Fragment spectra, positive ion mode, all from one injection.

Scan(spectrum=1, precursor_charge="1+", precursor_mz=279.2322, msms=[(58.066, 60), (67.055, 755, "C5H7+"), (69.070, 85, "C5H9+"), (80.948, 84), (81.070, 985, "C6H9+"), (83.086, 68, "C6H11+"), (90.977, 88), (93.070, 87, "C7H9+"), (95.086, 999, "C7H11+"), (96.089, 79), (107.086, 82, "C8H11+"), (109.101, 430, "C8H13+"), (121.101, 103, "C9H13+"), (123.117, 254, "C9H15+"), (131.086, 78, "C10H11+"), (135.117, 98, "C10H15+"), (137.133, 133, "C10H17+"), (149.024, 80), (149.133, 68, "C11H17+"), (159.117, 72), (173.133, 77), (279.232, 222, "precursor")])
-> Composition C18H31O2+; not identified further. Likely class: Fatty Acyls. (p = 1.00). RT 323 s.

Scan(spectrum=2, precursor_charge="1+", precursor_mz=431.3120, msms=[(60.045, 104, "C2H6NO+"), (81.070, 56, "C6H9+"), (83.086, 56, "C6H11+"), (86.097, 48, "C5H12N+"), (90.977, 420), (106.050, 492, "C3H8NO3+"), (116.035, 117, "C4H6NO3+"), (119.086, 149, "C9H11+"), (132.102, 57, "C6H14NO2+"), (135.081, 58, "C9H11O+"), (145.061, 999, "C5H9N2O3+"), (158.964, 223), (163.071, 93, "C5H11N2O4+"), (187.072, 45, "C7H11N2O4+"), (226.952, 195), (251.237, 186, "C17H31O+"), (280.264, 113, "C18H34NO+"), (298.274, 112, "C18H36NO2+"), (326.269, 266, "C19H36NO3+"), (360.250, 89), (395.292, 102, "C22H39N2O4+"), (413.302, 189, "C22H41N2O5+")])
-> Ion C22H43N2O6+, likely [M+H]+ of C22H42N2O6; structure open. Likely class: Carboxylic acids and derivatives. (p = 0.97). RT 328 s.
Possible structures for C22H42N2O6 [M+H]+ (probability): N-3-hydroxy-13-methyl-hexadecanoyl glycyl-serine, CC(C)CCCCCCCCCCCC(O)CC(=O)NCC(=O)NC(CO)C(=O)O 0.30; CCCCCCCCCCCCCCC(O)CC(=O)NCC(=O)NC(CO)C(=O)O (in silico) 0.03; CCCC(C)CCCCCCCCCC(O)CC(=O)NCC(=O)NC(CO)C(=O)O 0.03; not listed 0.64

Scan(spectrum=3, precursor_charge="1+", precursor_mz=443.3524, msms=[(57.070, 68, "C4H9+"), (69.070, 156, "C5H9+"), (72.081, 134), (81.070, 141, "C6H9+"), (89.060, 87), (90.977, 76), (95.086, 152, "C7H11+"), (97.101, 88, "C7H13+"), (109.101, 137, "C8H13+"), (118.087, 179), (123.117, 94, "C9H15+"), (133.086, 75), (149.096, 55, "C10H13O+"), (159.077, 65), (165.091, 999, "C10H13O2+"), (166.095, 58), (177.091, 67, "C11H13O2+"), (203.107, 68, "C13H15O2+"), (205.123, 134, "C13H17O2+"), (315.180, 72), (380.317, 56), (427.316, 55)])
-> Composition C29H47O3+; not identified further. Likely class: Prenol lipids. (p = 1.00). RT 330 s.
Possible structures for C29H46O3 [M+H]+ (probability): CC(C)=CCCC(C)=CCCC(C)=CCCC(C)(O)CCc1c(C)c(O)c(C)c(C)c1O 0.20; CCC(C)=CCCC(C)=CCCC(C)=CCC(C)(O)CCc1c(C)c(O)c(C)c(C)c1O 0.05; not listed 0.75

Scan(spectrum=4, precursor_charge="1+", precursor_mz=330.2643, msms=[(55.055, 43, "C4H7+"), (57.070, 47, "C4H9+"), (67.055, 59, "C5H7+"), (69.070, 116, "C5H9+"), (76.040, 999, "C2H6NO2+"), (80.948, 68), (81.070, 161, "C6H9+"), (83.086, 109, "C6H11+"), (91.054, 45), (93.070, 68, "C7H9+"), (95.086, 83, "C7H11+"), (97.065, 56, "C6H9O+"), (97.101, 142, "C7H13+"), (107.086, 72, "C8H11+"), (109.101, 79, "C8H13+"), (121.101, 111, "C9H13+"), (123.117, 67, "C9H15+"), (135.117, 143, "C10H15+"), (149.133, 53, "C11H17+"), (219.211, 71, "C16H27+"), (312.254, 185, "C18H34NO3+"), (313.257, 49)])
-> Putatively 3-hydroxyhexadecanoyl glycine (C18H35NO4, [M+H]+): CCCCCCCCCCCCCC(O)CC(=O)NCC(=O)O Chain, branch and double-bond positions are not determined. Compound class: Organic acids and derivatives > Carboxylic acids and derivatives. RT 331 s.

Scan(spectrum=5, precursor_charge="1+", precursor_mz=399.2509, msms=[(55.055, 276, "C4H7+"), (57.070, 692, "C4H9+ from *CCCC"), (59.050, 89, "C3H7O+"), (72.081, 91), (80.948, 41), (83.086, 296, "C6H11+"), (98.984, 130, "H4O4P+"), (101.060, 48, "C5H9O2+"), (101.096, 401, "C6H13O+ from *CCOCCCC"), (118.087, 95), (125.000, 55, "C2H6O4P+"), (143.011, 145, "C2H8O5P+"), (147.065, 45, "C6H11O4+"), (199.074, 999, "C6H16O5P+"), (200.077, 84), (299.162, 405, "C12H28O6P+ from *OP(=O)(OCCOCCCC)OCCOCCCC"), (300.166, 75), (343.222, 227), (399.250, 57, "precursor")])
-> [M+H]+ of C18H39O7P: Tri(butoxyethyl)phosphate, CCCCOCCOP(=O)(OCCOCCCC)OCCOCCCC. Likely class: Organic phosphoric acids and derivatives. (p = 0.94). RT 335 s.
Possible structures for C18H39O7P [M+H]+ (probability): Tri(butoxyethyl)phosphate, CCCCOCCOP(=O)(OCCOCCCC)OCCOCCCC 0.94; not listed 0.06

Scan(spectrum=6, precursor_charge="1+", precursor_mz=281.2477, msms=[(55.055, 435, "C4H7+"), (57.070, 330, "C4H9+"), (67.055, 190, "C5H7+"), (69.070, 999, "C5H9+"), (71.086, 168, "C5H11+"), (81.070, 500, "C6H9+"), (83.086, 768, "C6H11+"), (95.086, 493, "C7H11+"), (97.101, 808, "C7H13+"), (107.086, 230, "C8H11+"), (109.101, 358, "C8H13+"), (111.117, 346, "C8H15+"), (119.086, 237, "C9H11+"), (121.101, 239, "C9H13+"), (123.117, 218, "C9H15+"), (133.102, 288, "C10H13+"), (135.117, 202, "C10H15+"), (147.117, 266, "C11H15+"), (149.133, 187, "C11H17+"), (161.133, 218), (245.227, 470, "C18H29+"), (263.237, 327, "C18H31O+")])
-> Composition C18H33O2+; not identified further. Likely class: Fatty Acyls. (p = 1.00). RT 336 s.

Scan(spectrum=7, precursor_charge="1+", precursor_mz=344.2798, msms=[(55.055, 41, "C4H7+"), (67.055, 57, "C5H7+"), (69.070, 105, "C5H9+"), (76.040, 999, "C2H6NO2+"), (79.055, 44, "C6H7+"), (81.070, 117, "C6H9+"), (83.086, 110, "C6H11+"), (90.055, 83, "C3H8NO2+"), (93.070, 47, "C7H9+"), (95.086, 99, "C7H11+"), (97.065, 41, "C6H9O+"), (97.101, 122, "C7H13+"), (107.086, 48, "C8H11+"), (109.101, 53, "C8H13+"), (121.101, 113, "C9H13+"), (135.117, 89, "C10H15+"), (149.133, 41, "C11H17+"), (233.226, 62, "C17H29+"), (326.269, 183, "C19H36NO3+"), (327.272, 41)])
-> Composition C19H38NO4+; not identified further. Likely class: Carboxylic acids and derivatives. (p = 1.00). RT 346 s.

Scan(spectrum=8, precursor_charge="1+", precursor_mz=314.2692, msms=[(57.070, 77, "C4H9+"), (71.086, 55, "C5H11+"), (72.081, 64, "C4H10N+"), (81.070, 43, "C6H9+"), (86.097, 999, "C5H12N+"), (87.100, 62), (95.086, 94, "C7H11+"), (109.101, 40, "C8H13+"), (118.086, 54, "C5H12NO2+"), (132.102, 649, "C6H14NO2+"), (279.232, 102, "C18H31O2+")])
-> Composition C18H36NO3+; not identified further. Likely class: Carboxylic acids and derivatives. (p = 1.00). RT 347 s.

Scan(spectrum=9, precursor_charge="1+", precursor_mz=334.2381, msms=[(71.086, 48, "C5H11+"), (81.070, 48, "C6H9+"), (95.086, 40, "C7H11+"), (97.065, 44, "C6H9O+"), (109.065, 71, "C7H9O+"), (120.081, 999, "C8H10N+"), (121.084, 93), (165.128, 125, "C11H17O+"), (180.102, 678, "C10H14NO2+"), (181.106, 74), (317.248, 69)])
-> Ion C20H32NO3+, likely [M+H]+ of C20H31NO3; structure open. Likely class: Carboxylic acids and derivatives. (p = 0.94). RT 347 s.
Possible structures for C20H31NO3 [M+H]+ (probability): CCCCCCCCCC(=O)NC(Cc1ccccc1)C(=O)OC (in silico) 0.19; not listed 0.81

Scan(spectrum=10, precursor_charge="1+", precursor_mz=297.2427, msms=[(55.018, 119, "C3H3O+"), (57.070, 147, "C4H9+"), (67.055, 298, "C5H7+"), (69.070, 453, "C5H9+"), (71.086, 127, "C5H11+"), (81.070, 497, "C6H9+"), (83.086, 269, "C6H11+"), (93.070, 245, "C7H9+"), (95.086, 482, "C7H11+"), (107.086, 261, "C8H11+"), (109.101, 313, "C8H13+"), (121.101, 291, "C9H13+"), (123.117, 111, "C9H15+"), (135.117, 298, "C10H15+"), (153.128, 456, "C10H17O+"), (169.159, 121, "C11H21O+"), (183.138, 999, "C11H19O2+"), (233.227, 131, "C17H29+"), (251.237, 188, "C17H31O+"), (261.222, 156, "C18H29O+"), (279.232, 460, "C18H31O2+"), (280.236, 122)])
-> Composition C18H33O3+; not identified further. (p = 1.00). RT 353 s.

Scan(spectrum=11, precursor_charge="1+", precursor_mz=512.4178, msms=[(89.060, 999, "C4H9O2+"), (133.086, 783, "C6H13O3+"), (134.090, 43), (177.113, 173, "C8H17O4+"), (283.176, 45, "C12H27O7+"), (327.202, 317, "C14H31O8+"), (328.206, 78)])
-> Ion C26H58NO8+, likely [M+NH4]+ of C26H54O8; structure open. Likely class: Organooxygen compounds. (p = 0.95). RT 355 s.
Possible structures for C26H54O8 [M+NH4]+ (probability): Dodecylheptaglycol, CCCCCCCCCCCCOCCOCCOCCOCCOCCOCCOCCO 0.30; CCCCCCCCCCC(C)OCCOCCOCCOCCOCCOCCOCCO (in silico) 0.05; not listed 0.65

Scan(spectrum=12, precursor_charge="1+", precursor_mz=265.2529, msms=[(55.055, 179, "C4H7+"), (57.070, 231, "C4H9+"), (67.055, 290, "C5H7+"), (69.070, 561, "C5H9+"), (81.070, 513, "C6H9+"), (83.086, 533, "C6H11+"), (91.889, 101), (93.070, 194, "C7H9+"), (95.086, 640, "C7H11+"), (97.101, 576, "C7H13+"), (98.984, 139), (107.086, 250, "C8H11+"), (109.101, 552, "C8H13+"), (111.117, 177, "C8H15+"), (121.101, 381, "C9H13+"), (123.117, 130, "C9H15+"), (135.117, 486, "C10H15+"), (149.133, 300, "C11H17+"), (151.148, 97, "C11H19+"), (163.148, 146, "C12H19+"), (247.242, 553, "C18H31+"), (265.253, 999, "precursor")])
-> Composition C18H33O+; not identified further. Likely class: Fatty Acyls. (p = 1.00). RT 356 s.

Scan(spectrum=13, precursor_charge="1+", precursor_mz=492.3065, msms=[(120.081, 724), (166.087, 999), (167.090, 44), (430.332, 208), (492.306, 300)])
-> Unassigned. RT 359 s.

Scan(spectrum=14, precursor_charge="1+", precursor_mz=171.1495, msms=[(60.045, 46, "C2H6NO+"), (72.045, 146, "C3H6NO+"), (72.081, 65, "C4H10N+"), (83.086, 60, "C6H11+"), (86.097, 94, "C5H12N+"), (89.071, 185, "C3H9N2O+"), (100.112, 999, "C6H14N+"), (101.116, 78), (109.101, 42, "C8H13+"), (128.144, 101, "C8H18N+"), (142.147, 64), (171.149, 312, "precursor")])
-> Ion C9H19N2O+, likely [M+H]+ of C9H18N2O; structure open. (p = 0.93). RT 365 s.
Possible structures for C9H18N2O [M+H]+ (probability): 3-amino-N-cyclohexylpropanamide, NCCC(=O)NC1CCCCC1 0.04; 1-Cyclohexyl-3-ethylurea, CCNC(=O)NC1CCCCC1 0.04; 2-amino-N-cyclohexylpropanamide, CC(N)C(=O)NC1CCCCC1 0.03; not listed 0.89

Scan(spectrum=15, precursor_charge="1+", precursor_mz=114.0916, msms=[(55.055, 65, "C4H7+"), (56.050, 42, "C3H6N+"), (58.066, 104, "C3H8N+"), (68.050, 25, "C4H6N+"), (69.070, 31, "C5H9+"), (70.065, 311, "C4H8N+"), (71.029, 210), (72.028, 34), (72.081, 608, "C4H10N+"), (72.937, 25), (74.097, 74), (79.055, 51, "C6H7+"), (80.035, 86), (81.033, 24), (86.060, 27, "C4H8NO+"), (86.084, 56), (91.890, 30), (96.081, 239, "C6H10N+"), (97.065, 58, "C6H9O+"), (98.097, 83), (114.092, 999, "precursor")])
-> Composition C6H12NO+; not identified further. (p = 1.00). RT 367 s.

Scan(spectrum=16, precursor_charge="1+", precursor_mz=426.3581, msms=[(57.070, 43, "C4H9+"), (81.070, 62, "C6H9+"), (86.097, 892, "C5H12N+"), (87.100, 51), (89.060, 97), (91.890, 54), (146.118, 999, "C7H16NO2+"), (147.121, 52), (157.950, 52), (159.012, 43), (165.091, 290, "C10H13O2+"), (227.054, 49), (239.149, 57), (279.157, 46), (343.408, 42), (348.326, 61, "C23H42NO+"), (349.285, 48), (349.331, 63), (352.107, 42), (359.253, 63), (376.323, 49, "C24H42NO2+"), (419.237, 47)])
-> Composition C25H48NO4+; not identified further. (p = 0.93). RT 371 s.

Scan(spectrum=17, precursor_charge="1+", precursor_mz=570.4581, msms=[(89.060, 999, "C4H9O2+"), (90.063, 42), (133.086, 760, "C6H13O3+"), (177.112, 231, "C8H17O4+"), (371.228, 225, "C16H35O9+")])
-> Ion C29H64NO9+, likely [M+NH4]+ of C29H60O9; structure open. Likely class: Organooxygen compounds. (p = 0.96). RT 372 s.
Possible structures for C29H60O9 [M+NH4]+ (probability): CCCCCCCCCCCC(C)OCCOCCOCCOCCOCCOCCOCCOCCO 0.26; CCCCCCCCCCCCCOCCOCCOCCOCCOCCOCCOCCOCCO 0.14; CCCCCCCCCCC(CC)OCCOCCOCCOCCOCCOCCOCCOCCO (in silico) 0.04; CCCCCCC(CCCCCC)OCCOCCOCCOCCOCCOCCOCCOCCO (in silico) 0.03; not listed 0.53

Scan(spectrum=18, precursor_charge="1+", precursor_mz=526.4332, msms=[(89.060, 999), (133.086, 656), (134.090, 49), (177.113, 118), (327.202, 252, "C14H31O8+"), (328.206, 41)])
-> Ion C27H60NO8+, likely [M+NH4]+ of C27H56O8; structure open. Likely class: Organooxygen compounds. (p = 0.98). RT 373 s.
Possible structures for C27H56O8 [M+NH4]+ (probability): CCCCCCCCCCCCCOCCOCCOCCOCCOCCOCCOCCO 0.19; CCCCCCCCCCCC(C)OCCOCCOCCOCCOCCOCCOCCO (in silico) 0.10; not listed 0.71

Scan(spectrum=19, precursor_charge="1+", precursor_mz=394.3531, msms=[(62.061, 41), (72.081, 72), (89.060, 978), (107.071, 62, "C4H11O3+"), (114.092, 252), (131.118, 261), (133.086, 476), (151.097, 54, "C6H15O4+"), (177.113, 71), (195.123, 999, "C8H19O5+"), (196.127, 82)])
-> Composition C21H48NO5+; not identified further. Likely class: Organooxygen compounds. (p = 1.00). RT 377 s.

Scan(spectrum=20, precursor_charge="1+", precursor_mz=496.4214, msms=[(87.044, 50, "C4H7O2+"), (89.060, 999), (90.063, 41), (90.977, 57), (133.086, 556), (134.090, 64), (177.113, 149), (195.123, 57, "C8H19O5+"), (283.175, 498, "C12H27O7+"), (284.179, 60), (349.213, 46)])
-> Ion C26H58NO7+, likely [M+NH4]+ of C26H54O7; structure open. Likely class: Organooxygen compounds. (p = 0.90). RT 395 s.
Possible structures for C26H54O7 [M+NH4]+ (probability): 3,6,9,12,15,18-Hexaoxadotriacontan-1-ol, CCCCCCCCCCCCCCOCCOCCOCCOCCOCCOCCO 0.30; CCCCCCCCCCCCC(C)OCCOCCOCCOCCOCCOCCO (in silico) 0.07; not listed 0.63

Scan(spectrum=21, precursor_charge="1+", precursor_mz=281.2477, msms=[(55.055, 277, "C4H7+"), (57.070, 348, "C4H9+"), (67.055, 209, "C5H7+"), (69.070, 999, "C5H9+"), (71.086, 196, "C5H11+"), (81.070, 471, "C6H9+"), (83.086, 688, "C6H11+"), (95.086, 328, "C7H11+"), (97.101, 653, "C7H13+"), (107.086, 267, "C8H11+"), (109.102, 313, "C8H13+"), (111.117, 470, "C8H15+"), (119.086, 261, "C9H11+"), (121.102, 200, "C9H13+"), (123.117, 202, "C9H15+"), (133.102, 251, "C10H13+"), (135.117, 243, "C10H15+"), (147.117, 232, "C11H15+"), (225.103, 321), (239.118, 256), (245.227, 454, "C18H29+"), (263.237, 293, "C18H31O+")])
-> Composition C18H33O2+; not identified further. Likely class: Fatty Acyls. (p = 1.00). RT 399 s.

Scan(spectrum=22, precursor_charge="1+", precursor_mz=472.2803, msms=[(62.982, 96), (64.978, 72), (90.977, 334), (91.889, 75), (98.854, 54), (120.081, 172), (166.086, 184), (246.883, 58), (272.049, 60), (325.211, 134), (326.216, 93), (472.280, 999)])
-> Not annotated. RT 399 s.

Scan(spectrum=23, precursor_charge="1+", precursor_mz=349.2741, msms=[(69.070, 44, "C5H9+"), (81.070, 49, "C6H9+"), (89.060, 103), (90.977, 35), (91.889, 39), (95.086, 52, "C7H11+"), (107.086, 44, "C8H11+"), (109.065, 77, "C7H9O+"), (109.101, 41, "C8H13+"), (119.086, 42, "C9H11+"), (121.102, 53, "C9H13+"), (123.081, 296, "C8H11O+"), (124.084, 31), (133.102, 32, "C10H13+"), (137.096, 33, "C9H13O+"), (151.097, 97), (179.143, 453, "C12H19O+"), (180.147, 65), (293.211, 168, "C18H29O3+"), (294.215, 28), (331.263, 59, "C22H35O2+"), (349.274, 999, "precursor")])
-> Composition C22H37O3+; not identified further. (p = 1.00). RT 401 s.

Scan(spectrum=24, precursor_charge="1+", precursor_mz=124.0873, msms=[(56.050, 6, "C3H6N+"), (68.050, 5, "C4H6N+"), (81.045, 28, "C4H5N2+"), (82.053, 25), (83.061, 104, "C4H7N2+"), (84.045, 70), (96.068, 6), (97.076, 6, "C5H9N2+"), (107.061, 18, "C6H7N2+"), (108.044, 5), (124.087, 999, "precursor")])
-> Composition C6H10N3+; not identified further. (p = 1.00). RT 404 s.

Scan(spectrum=25, precursor_charge="1+", precursor_mz=427.3575, msms=[(55.055, 54, "C4H7+"), (57.070, 62, "C4H9+"), (69.070, 260, "C5H9+"), (81.070, 74, "C6H9+"), (83.086, 133, "C6H11+"), (95.086, 55, "C7H11+"), (97.101, 107, "C7H13+"), (149.096, 78, "C10H13O+"), (163.112, 71, "C11H15O+"), (165.091, 999, "C10H13O2+"), (166.095, 111), (177.091, 62, "C11H13O2+"), (191.107, 75, "C12H15O2+"), (203.107, 54, "C13H15O2+"), (205.123, 125, "C13H17O2+"), (427.358, 56, "precursor")])
-> Composition C29H47O2+; not identified further. Likely class: Prenol lipids. (p = 0.99). RT 408 s.

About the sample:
Sample origin: Homo sapiens
Acquired on: Q Exactive
Preparation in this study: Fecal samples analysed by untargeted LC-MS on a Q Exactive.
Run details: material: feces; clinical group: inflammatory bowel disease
Title: IBD Stool Samples Metabolomics
Tags: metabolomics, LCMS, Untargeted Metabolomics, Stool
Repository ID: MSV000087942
